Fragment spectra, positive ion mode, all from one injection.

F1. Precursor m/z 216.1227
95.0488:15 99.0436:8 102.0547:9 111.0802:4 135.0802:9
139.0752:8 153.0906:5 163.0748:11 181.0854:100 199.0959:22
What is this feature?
The ion is C10H18NO4+. Elutes at 4.8 min.
Assigned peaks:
- 199.0959 C10H15O4+
- 181.0854 C10H13O3+
- 163.0748 C10H11O2+
- 153.0906 C9H13O2+
- 139.0752 C8H11O2+
- 135.0802 C9H11O+
- 111.0802 C7H11O+
- 99.0436 C5H7O2+
- 95.0488 C6H7O+

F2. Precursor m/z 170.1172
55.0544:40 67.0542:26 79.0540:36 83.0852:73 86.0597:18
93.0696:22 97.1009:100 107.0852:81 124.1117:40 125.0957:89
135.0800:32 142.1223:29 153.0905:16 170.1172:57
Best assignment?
The ion is C9H16NO2+. Elutes at 4.9 min.
Assigned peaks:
- 170.1172 C9H16NO2+ (precursor)
- 153.0905 C9H13O2+
- 142.1223 C8H16NO+
- 135.0800 C9H11O+
- 125.0957 C8H13O+
- 124.1117 C8H14N+
- 107.0852 C8H11+
- 97.1009 C7H13+
- 93.0696 C7H9+
- 86.0597 C4H8NO+
- 83.0852 C6H11+
- 79.0540 C6H7+
- 67.0542 C5H7+
- 55.0544 C4H7+

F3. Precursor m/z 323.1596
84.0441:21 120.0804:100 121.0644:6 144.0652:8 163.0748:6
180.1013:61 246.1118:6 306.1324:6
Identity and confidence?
Level 3: related to the [M+H]+ ion of 3-amino-4-((1-methoxy-1-oxo-3-phenylpropan-2-yl)amino)-2-oxobutanoic acid pentanoyl chloride, CCCCC(=O)NC(CNC(Cc1ccccc1)C(=O)OC)C(=O)C(=O)O, with -C3H4O (-56.0262 Da). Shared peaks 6, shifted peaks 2. Ion C16H23N2O5+, neutral C16H22N2O5. The scaffold is a hypothesis. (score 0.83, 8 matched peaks). Elutes at 5.2 min.
Assigned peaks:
- 180.1013 C10H14NO2+
- 163.0748 C10H11O2+
- 144.0652 C6H10NO3+
- 121.0644 C8H9O+
- 120.0804 C8H10N+

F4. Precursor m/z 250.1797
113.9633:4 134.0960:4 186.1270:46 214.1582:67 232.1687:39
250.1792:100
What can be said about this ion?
Likely formula C15H23NO2 ([M+H]+, ion C15H24NO2+). Elutes at 5.3 min.
Assigned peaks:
- 250.1792 C15H24NO2+ (precursor)
- 232.1687 C15H22NO+
- 214.1582 C15H20N+
- 186.1270 C13H16N+
- 134.0960 C9H12N+

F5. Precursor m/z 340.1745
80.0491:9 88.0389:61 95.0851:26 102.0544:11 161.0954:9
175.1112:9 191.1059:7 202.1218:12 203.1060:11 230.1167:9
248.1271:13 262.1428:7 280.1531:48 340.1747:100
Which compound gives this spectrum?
Likely formula C17H25NO6 ([M+H]+, ion C17H26NO6+). Likely class: Carboxylic acids and derivatives. Elutes at 5.3 min.
Assigned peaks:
- 340.1747 C17H26NO6+ (precursor)
- 280.1531 C15H22NO4+
- 262.1428 C15H20NO3+
- 248.1271 C14H18NO3+
- 230.1167 C14H16NO2+
- 203.1060 C13H15O2+
- 202.1218 C13H16NO+
- 191.1059 C12H15O2+
- 175.1112 C12H15O+
- 161.0954 C11H13O+
- 102.0544 C4H8NO2+
- 95.0851 C7H11+
- 88.0389 C3H6NO2+
- 80.0491 C5H6N+

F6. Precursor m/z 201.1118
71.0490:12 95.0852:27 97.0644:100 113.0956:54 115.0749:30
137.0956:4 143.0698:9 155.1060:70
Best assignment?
The ion is C10H17O4+. Elutes at 5.2 min.
Assigned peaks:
- 155.1060 C9H15O2+
- 143.0698 C7H11O3+
- 137.0956 C9H13O+
- 115.0749 C6H11O2+
- 113.0956 C7H13O+
- 97.0644 C6H9O+
- 95.0852 C7H11+
- 71.0490 C4H7O+

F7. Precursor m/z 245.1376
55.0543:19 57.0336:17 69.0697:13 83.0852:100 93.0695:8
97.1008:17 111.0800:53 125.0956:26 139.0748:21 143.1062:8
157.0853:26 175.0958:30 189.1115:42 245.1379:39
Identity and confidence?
Likely formula C12H20O5 ([M+H]+, ion C12H21O5+). Elutes at 5.4 min.
Assigned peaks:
- 245.1379 C12H21O5+ (precursor)
- 189.1115 C9H17O4+
- 175.0958 C8H15O4+
- 157.0853 C8H13O3+
- 143.1062 C8H15O2+
- 139.0748 C8H11O2+
- 125.0956 C8H13O+
- 111.0800 C7H11O+
- 97.1008 C7H13+
- 93.0695 C7H9+
- 83.0852 C6H11+
- 69.0697 C5H9+
- 57.0336 C3H5O+
- 55.0543 C4H7+

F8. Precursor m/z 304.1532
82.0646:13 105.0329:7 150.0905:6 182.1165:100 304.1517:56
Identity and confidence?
Neutral formula C17H21NO4 ([M+H]+); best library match Cocaine, SMILES COC(=O)C1C(OC(=O)c2ccccc2)CC2CCC1N2C. Belongs to Benzenoids / Benzene and substituted derivatives. Elutes at 5.6 min.
Assigned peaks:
- 304.1517 C17H22NO4+ (precursor)
- 182.1165 C10H16NO2+ from *C1CC2CCC(C1C(=O)OC)N2C
- 150.0905 C9H12NO+
- 105.0329 C7H5O+ benzoyl
- 82.0646 C5H8N+

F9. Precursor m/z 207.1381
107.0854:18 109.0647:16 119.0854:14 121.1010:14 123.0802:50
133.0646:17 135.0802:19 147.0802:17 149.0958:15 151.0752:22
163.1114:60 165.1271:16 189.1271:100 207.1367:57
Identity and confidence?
The ion is C13H19O2+. Elutes at 4.9 min.
Ranked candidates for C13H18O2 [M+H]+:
- 4-Oxo-b-ionone, CC(=O)C=CC1=C(C)C(=O)CCC1(C)C, p=4%
- 3,5,5-trimethyl-4-[(E)-3-oxobut-1-enyl]cyclohex-2-en-1-one, CC(=O)C=CC1C(C)=CC(=O)CC1(C)C, p=4%
- CC1=CCC2(O1)C(C)=CC(=O)CC2(C)C, p=4%
- not listed, p=88%
Assigned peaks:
- 207.1367 C13H19O2+ (precursor)
- 189.1271 C13H17O+
- 165.1271 C11H17O+
- 163.1114 C11H15O+
- 151.0752 C9H11O2+
- 149.0958 C10H13O+
- 147.0802 C10H11O+
- 135.0802 C9H11O+
- 133.0646 C9H9O+
- 123.0802 C8H11O+
- 121.1010 C9H13+
- 119.0854 C9H11+
- 109.0647 C7H9O+
- 107.0854 C8H11+

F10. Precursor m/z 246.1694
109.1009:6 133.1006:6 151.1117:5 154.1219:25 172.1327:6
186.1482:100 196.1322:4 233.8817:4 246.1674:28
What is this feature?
The ion is C12H24NO4+. Likely class: Carboxylic acids and derivatives. Elutes at 5.2 min.
Assigned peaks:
- 246.1674 C12H24NO4+ (precursor)
- 196.1322 C11H18NO2+
- 186.1482 C10H20NO2+
- 172.1327 C9H18NO2+
- 154.1219 C9H16NO+
- 151.1117 C10H15O+
- 133.1006 C10H13+
- 109.1009 C8H13+

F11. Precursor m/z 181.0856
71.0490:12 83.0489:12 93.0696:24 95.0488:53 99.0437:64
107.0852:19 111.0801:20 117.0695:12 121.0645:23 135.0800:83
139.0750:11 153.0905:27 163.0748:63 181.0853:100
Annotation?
The ion is C10H13O3+. Possibly formed in the source. Elutes at 4.8 min.
Assigned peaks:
- 181.0853 C10H13O3+ (precursor)
- 163.0748 C10H11O2+
- 153.0905 C9H13O2+
- 139.0750 C8H11O2+
- 135.0800 C9H11O+
- 121.0645 C8H9O+
- 117.0695 C9H9+
- 111.0801 C7H11O+
- 107.0852 C8H11+
- 99.0437 C5H7O2+
- 95.0488 C6H7O+
- 93.0696 C7H9+
- 83.0489 C5H7O+
- 71.0490 C4H7O+

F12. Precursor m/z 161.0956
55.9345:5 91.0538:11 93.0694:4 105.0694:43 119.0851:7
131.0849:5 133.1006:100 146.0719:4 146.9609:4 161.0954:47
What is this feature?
The ion is C11H13O+. Possibly formed in the source. Elutes at 5.4 min.
Assigned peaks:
- 161.0954 C11H13O+ (precursor)
- 133.1006 C10H13+
- 131.0849 C10H11+
- 119.0851 C9H11+
- 105.0694 C8H9+
- 93.0694 C7H9+
- 91.0538 C7H7+

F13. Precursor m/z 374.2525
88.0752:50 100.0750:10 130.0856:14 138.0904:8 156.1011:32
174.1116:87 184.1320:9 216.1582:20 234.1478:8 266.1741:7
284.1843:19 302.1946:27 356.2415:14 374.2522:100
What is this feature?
Likely formula C19H35NO6 ([M+H]+, ion C19H36NO6+). Elutes at 5.6 min.
Assigned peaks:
- 374.2522 C19H36NO6+ (precursor)
- 356.2415 C19H34NO5+
- 302.1946 C15H28NO5+
- 284.1843 C15H26NO4+
- 216.1582 C11H22NO3+
- 184.1320 C10H18NO2+
- 174.1116 C8H16NO3+
- 156.1011 C8H14NO2+
- 138.0904 C8H12NO+
- 130.0856 C6H12NO2+
- 100.0750 C5H10NO+
- 88.0752 C4H10NO+

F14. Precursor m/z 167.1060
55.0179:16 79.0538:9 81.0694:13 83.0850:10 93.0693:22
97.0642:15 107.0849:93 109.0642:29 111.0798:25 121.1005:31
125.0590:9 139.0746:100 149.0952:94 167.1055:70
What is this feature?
The ion is C10H15O2+. Elutes at 5.4 min.
Assigned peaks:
- 167.1055 C10H15O2+ (precursor)
- 149.0952 C10H13O+
- 139.0746 C8H11O2+
- 125.0590 C7H9O2+
- 121.1005 C9H13+
- 111.0798 C7H11O+
- 109.0642 C7H9O+
- 107.0849 C8H11+
- 97.0642 C6H9O+
- 93.0693 C7H9+
- 83.0850 C6H11+
- 81.0694 C6H9+
- 79.0538 C6H7+
- 55.0179 C3H3O+

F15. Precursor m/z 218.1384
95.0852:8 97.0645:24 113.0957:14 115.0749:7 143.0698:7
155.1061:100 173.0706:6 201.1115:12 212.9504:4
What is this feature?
Likely formula C10H16O4 ([M+NH4]+, ion C10H20NO4+). Elutes at 5.3 min.
Assigned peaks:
- 201.1115 C10H17O4+
- 155.1061 C9H15O2+
- 143.0698 C7H11O3+
- 115.0749 C6H11O2+
- 113.0957 C7H13O+
- 97.0645 C6H9O+
- 95.0852 C7H11+

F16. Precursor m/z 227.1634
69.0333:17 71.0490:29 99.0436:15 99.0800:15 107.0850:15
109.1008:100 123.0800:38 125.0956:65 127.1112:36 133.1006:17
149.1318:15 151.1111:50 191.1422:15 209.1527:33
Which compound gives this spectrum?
Likely formula C13H22O3 ([M+H]+, ion C13H23O3+). Elutes at 5.4 min.
Ranked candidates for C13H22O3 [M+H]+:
- 6,6-dimethyl-2,5,10-undecanetrione, CC(=O)CCCC(C)(C)C(=O)CCC(C)=O, p=19%
- not listed, p=81%
Assigned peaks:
- 209.1527 C13H21O2+
- 191.1422 C13H19O+
- 151.1111 C10H15O+
- 149.1318 C11H17+
- 133.1006 C10H13+
- 127.1112 C8H15O+
- 125.0956 C8H13O+
- 123.0800 C8H11O+
- 109.1008 C8H13+
- 107.0850 C8H11+
- 99.0800 C6H11O+
- 99.0436 C5H7O2+
- 71.0490 C4H7O+
- 69.0333 C4H5O+

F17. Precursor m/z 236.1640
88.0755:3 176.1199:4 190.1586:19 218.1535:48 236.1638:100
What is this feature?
Likely formula C14H21NO2 ([M+H]+, ion C14H22NO2+). Likely class: Pyridines and derivatives. Elutes at 5.2 min.
Assigned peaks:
- 236.1638 C14H22NO2+ (precursor)
- 218.1535 C14H20NO+
- 190.1586 C13H20N+
- 88.0755 C4H10NO+

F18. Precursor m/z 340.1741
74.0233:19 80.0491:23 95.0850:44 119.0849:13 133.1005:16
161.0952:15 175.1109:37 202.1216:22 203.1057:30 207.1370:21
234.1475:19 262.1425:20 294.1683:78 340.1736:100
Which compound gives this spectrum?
Likely formula C17H25NO6 ([M+H]+, ion C17H26NO6+). Likely class: Carboxylic acids and derivatives. Elutes at 5.7 min.
Assigned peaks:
- 340.1736 C17H26NO6+ (precursor)
- 294.1683 C16H24NO4+
- 262.1425 C15H20NO3+
- 234.1475 C14H20NO2+
- 207.1370 C13H19O2+
- 203.1057 C13H15O2+
- 202.1216 C13H16NO+
- 175.1109 C12H15O+
- 161.0952 C11H13O+
- 133.1005 C10H13+
- 119.0849 C9H11+
- 95.0850 C7H11+
- 80.0491 C5H6N+
- 74.0233 C2H4NO2+

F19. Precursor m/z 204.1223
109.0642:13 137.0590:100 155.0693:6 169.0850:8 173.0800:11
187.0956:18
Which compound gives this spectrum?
The ion is C9H18NO4+. Elutes at 5.7 min.
Assigned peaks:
- 187.0956 C9H15O4+
- 173.0800 C8H13O4+
- 169.0850 C9H13O3+
- 155.0693 C8H11O3+
- 137.0590 C8H9O2+
- 109.0642 C7H9O+

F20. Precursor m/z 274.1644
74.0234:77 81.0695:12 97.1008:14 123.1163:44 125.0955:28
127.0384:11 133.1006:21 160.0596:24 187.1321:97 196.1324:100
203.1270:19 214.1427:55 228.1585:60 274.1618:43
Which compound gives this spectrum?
Likely formula C13H23NO5 ([M+H]+, ion C13H24NO5+). Elutes at 5.3 min.
Assigned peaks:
- 274.1618 C13H24NO5+ (precursor)
- 228.1585 C12H22NO3+
- 214.1427 C11H20NO3+
- 203.1270 C10H19O4+
- 196.1324 C11H18NO2+
- 187.1321 C10H19O3+
- 160.0596 C6H10NO4+
- 133.1006 C10H13+
- 127.0384 C6H7O3+
- 125.0955 C8H13O+
- 123.1163 C9H15+
- 97.1008 C7H13+
- 81.0695 C6H9+
- 74.0234 C2H4NO2+

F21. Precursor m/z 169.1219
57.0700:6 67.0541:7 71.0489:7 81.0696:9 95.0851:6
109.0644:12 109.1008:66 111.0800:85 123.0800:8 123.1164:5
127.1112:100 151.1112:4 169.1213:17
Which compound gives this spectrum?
The ion is C10H17O2+. Elutes at 5.3 min.
Assigned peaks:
- 169.1213 C10H17O2+ (precursor)
- 151.1112 C10H15O+
- 127.1112 C8H15O+
- 123.1164 C9H15+
- 123.0800 C8H11O+
- 111.0800 C7H11O+
- 109.1008 C8H13+
- 109.0644 C7H9O+
- 95.0851 C7H11+
- 81.0696 C6H9+
- 71.0489 C4H7O+
- 67.0541 C5H7+
- 57.0700 C4H9+

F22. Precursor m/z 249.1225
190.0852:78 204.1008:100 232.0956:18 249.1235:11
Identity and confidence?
Likely formula C13H16N2O3 ([M+H]+, ion C13H17N2O3+). Elutes at 5.6 min.
Ranked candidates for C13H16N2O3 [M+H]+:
- 2-(5-methoxy-1,3-dimethyl-2-oxoindol-3-yl)acetamide, COc1ccc2c(c1)C(C)(CC(N)=O)C(=O)N2C, p=30%
- not listed, p=70%
Assigned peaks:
- 249.1235 C13H17N2O3+ (precursor)
- 232.0956 C13H14NO3+
- 204.1008 C12H14NO2+
- 190.0852 C11H12NO2+

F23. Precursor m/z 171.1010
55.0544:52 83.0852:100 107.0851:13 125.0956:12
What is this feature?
The ion is C9H15O3+. Elutes at 5.4 min.
Assigned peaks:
- 125.0956 C8H13O+
- 107.0851 C8H11+
- 83.0852 C6H11+
- 55.0544 C4H7+

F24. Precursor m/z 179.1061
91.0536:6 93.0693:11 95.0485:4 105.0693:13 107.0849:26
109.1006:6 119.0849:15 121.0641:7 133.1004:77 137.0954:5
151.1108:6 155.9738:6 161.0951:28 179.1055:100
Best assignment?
The ion is C11H15O2+. Elutes at 5.3 min.
Assigned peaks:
- 179.1055 C11H15O2+ (precursor)
- 161.0951 C11H13O+
- 151.1108 C10H15O+
- 137.0954 C9H13O+
- 133.1004 C10H13+
- 121.0641 C8H9O+
- 119.0849 C9H11+
- 109.1006 C8H13+
- 107.0849 C8H11+
- 105.0693 C8H9+
- 95.0485 C6H7O+
- 93.0693 C7H9+
- 91.0536 C7H7+

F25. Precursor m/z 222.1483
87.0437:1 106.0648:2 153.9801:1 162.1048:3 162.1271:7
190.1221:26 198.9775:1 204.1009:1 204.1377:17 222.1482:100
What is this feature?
The ion is C13H20NO2+. Elutes at 4.9 min.
Assigned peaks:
- 222.1482 C13H20NO2+ (precursor)
- 204.1377 C13H18NO+
- 190.1221 C12H16NO+
- 162.1271 C11H16N+
- 106.0648 C7H8N+
- 87.0437 C4H7O2+

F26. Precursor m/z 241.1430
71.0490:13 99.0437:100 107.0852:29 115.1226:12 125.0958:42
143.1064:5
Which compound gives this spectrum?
Likely formula C13H20O4 ([M+H]+, ion C13H21O4+). Elutes at 5.2 min.
Ranked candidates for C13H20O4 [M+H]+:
- 6,6-dimethylundecane-2,5,7,10-tetrone, CC(=O)CCC(=O)C(C)(C)C(=O)CCC(C)=O (in silico), p=13%
- tridecane-2,5,9,12-tetrone, CC(=O)CCC(=O)CCCC(=O)CCC(C)=O, p=8%
- CC12CCC3(OO1)C(C)(C)CCC(=O)C3(C)O2, p=3%
- not listed, p=76%
Assigned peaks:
- 143.1064 C8H15O2+
- 125.0958 C8H13O+
- 107.0852 C8H11+
- 99.0437 C5H7O2+
- 71.0490 C4H7O+

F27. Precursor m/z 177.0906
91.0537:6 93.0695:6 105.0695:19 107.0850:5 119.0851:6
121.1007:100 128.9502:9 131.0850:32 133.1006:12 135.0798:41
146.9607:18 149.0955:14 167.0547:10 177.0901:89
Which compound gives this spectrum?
The ion is C11H13O2+. Elutes at 5.5 min.
Assigned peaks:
- 177.0901 C11H13O2+ (precursor)
- 149.0955 C10H13O+
- 135.0798 C9H11O+
- 133.1006 C10H13+
- 131.0850 C10H11+
- 121.1007 C9H13+
- 119.0851 C9H11+
- 107.0850 C8H11+
- 105.0695 C8H9+
- 93.0695 C7H9+
- 91.0537 C7H7+

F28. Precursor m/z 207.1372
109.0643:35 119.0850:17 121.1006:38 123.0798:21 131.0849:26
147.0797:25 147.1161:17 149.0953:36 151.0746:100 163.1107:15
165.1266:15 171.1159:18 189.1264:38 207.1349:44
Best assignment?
The ion is C13H19O2+. Elutes at 5.5 min.
Assigned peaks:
- 207.1349 C13H19O2+ (precursor)
- 189.1264 C13H17O+
- 171.1159 C13H15+
- 165.1266 C11H17O+
- 163.1107 C11H15O+
- 151.0746 C9H11O2+
- 149.0953 C10H13O+
- 147.1161 C11H15+
- 147.0797 C10H11O+
- 131.0849 C10H11+
- 123.0798 C8H11O+
- 121.1006 C9H13+
- 119.0850 C9H11+
- 109.0643 C7H9O+

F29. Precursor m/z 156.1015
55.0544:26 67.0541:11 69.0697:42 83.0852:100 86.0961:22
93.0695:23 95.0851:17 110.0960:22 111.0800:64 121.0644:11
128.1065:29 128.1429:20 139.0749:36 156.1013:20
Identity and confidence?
The ion is C8H14NO2+. Elutes at 5.4 min.
Assigned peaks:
- 156.1013 C8H14NO2+ (precursor)
- 139.0749 C8H11O2+
- 128.1065 C7H14NO+
- 121.0644 C8H9O+
- 111.0800 C7H11O+
- 110.0960 C7H12N+
- 95.0851 C7H11+
- 93.0695 C7H9+
- 86.0961 C5H12N+
- 83.0852 C6H11+
- 69.0697 C5H9+
- 67.0541 C5H7+
- 55.0544 C4H7+

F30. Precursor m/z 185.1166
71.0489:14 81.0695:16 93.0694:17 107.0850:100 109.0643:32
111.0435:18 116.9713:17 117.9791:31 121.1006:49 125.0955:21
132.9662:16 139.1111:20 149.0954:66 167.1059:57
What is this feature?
Likely formula C10H16O3 ([M+H]+, ion C10H17O3+). Elutes at 5.6 min.
Ranked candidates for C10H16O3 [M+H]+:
- 3-isopropenyl-6-oxoheptanoic acid, C=C(C)C(CCC(C)=O)CC(=O)O, p=16%
- CC(=O)CCCCC1CCC(=O)O1 (in silico), p=8%
- not listed, p=76%
Assigned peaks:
- 167.1059 C10H15O2+
- 149.0954 C10H13O+
- 139.1111 C9H15O+
- 125.0955 C8H13O+
- 121.1006 C9H13+
- 111.0435 C6H7O2+
- 109.0643 C7H9O+
- 107.0850 C8H11+
- 93.0694 C7H9+
- 81.0695 C6H9+
- 71.0489 C4H7O+

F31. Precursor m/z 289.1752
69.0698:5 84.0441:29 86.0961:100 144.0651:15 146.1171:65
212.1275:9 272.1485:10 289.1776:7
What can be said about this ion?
Likely formula C13H24N2O5 ([M+H]+, ion C13H25N2O5+). Likely class: Carboxylic acids and derivatives. Elutes at 4.8 min.
Ranked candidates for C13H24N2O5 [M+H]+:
- COC(=O)C(N)CCC(=O)NC(CC(C)C)C(=O)OC (in silico), p=13%
- not listed, p=87%
Assigned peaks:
- 289.1776 C13H25N2O5+ (precursor)
- 272.1485 C13H22NO5+
- 212.1275 C11H18NO3+
- 146.1171 C7H16NO2+
- 144.0651 C6H10NO3+
- 86.0961 C5H12N+
- 84.0441 C4H6NO+
- 69.0698 C5H9+

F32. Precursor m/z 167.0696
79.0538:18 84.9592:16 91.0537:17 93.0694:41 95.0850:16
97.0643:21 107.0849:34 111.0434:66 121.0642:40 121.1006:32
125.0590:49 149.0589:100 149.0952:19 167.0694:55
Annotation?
Likely formula C9H10O3 ([M+H]+, ion C9H11O3+). Elutes at 5.7 min.
Assigned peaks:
- 167.0694 C9H11O3+ (precursor)
- 149.0589 C9H9O2+
- 125.0590 C7H9O2+
- 121.0642 C8H9O+
- 111.0434 C6H7O2+
- 97.0643 C6H9O+
- 95.0850 C7H11+
- 93.0694 C7H9+
- 91.0537 C7H7+
- 79.0538 C6H7+

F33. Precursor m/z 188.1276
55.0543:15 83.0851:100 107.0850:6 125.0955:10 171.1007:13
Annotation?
Likely formula C9H14O3 ([M+NH4]+, ion C9H18NO3+). Elutes at 5.3 min.
Assigned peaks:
- 171.1007 C9H15O3+
- 125.0955 C8H13O+
- 107.0850 C8H11+
- 83.0851 C6H11+
- 55.0543 C4H7+

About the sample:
Source given for the study: environmental samples
Method: laboratory 16
Material: algae extract
Extract: PPL solid-phase extraction
Project: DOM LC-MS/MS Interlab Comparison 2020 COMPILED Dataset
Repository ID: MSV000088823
